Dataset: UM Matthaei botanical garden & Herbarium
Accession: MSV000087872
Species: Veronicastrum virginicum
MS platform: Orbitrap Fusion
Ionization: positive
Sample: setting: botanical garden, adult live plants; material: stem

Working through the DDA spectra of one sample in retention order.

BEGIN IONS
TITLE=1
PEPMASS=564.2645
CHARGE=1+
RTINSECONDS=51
52.044 47
82.938 66
95.050 400 C6H7O+
133.064 91 C9H9O+
151.075 170 C9H11O2+
161.059 355 C10H9O2+
161.194 55
177.952 61
179.070 999 C10H11O3+
239.092 403 C12H15O5+
334.892 194
385.888 62
423.288 114
538.077 70
549.933 73
END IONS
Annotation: C25H42NO13+; most likely C25H38O13 as [M+NH4]+. No structure assigned. (p = 0.94)

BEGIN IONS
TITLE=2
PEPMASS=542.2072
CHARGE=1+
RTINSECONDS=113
85.029 363 C4H5O2+
97.029 108 C5H5O2+
109.065 50 C7H9O+
119.049 69 C8H7O+
123.044 219 C7H7O2+
127.039 159 C6H7O3+
137.060 141 C8H9O2+
145.049 317 C6H9O4+
147.043 94 C9H7O2+
153.054 48 C8H9O3+
163.060 75 C6H11O5+
165.054 873 C9H9O3+
183.065 999 C9H11O4+
200.033 44
201.075 81 C9H13O5+
267.085 151
290.061 47
334.764 43
334.803 57
399.056 68
END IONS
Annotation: C21H36NO15+; most likely C21H32O15 as [M+NH4]+. No structure assigned. (p = 0.97)

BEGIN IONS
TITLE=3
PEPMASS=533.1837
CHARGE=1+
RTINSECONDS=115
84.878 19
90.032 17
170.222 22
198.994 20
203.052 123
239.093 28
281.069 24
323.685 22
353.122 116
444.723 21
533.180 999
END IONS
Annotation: No annotation.
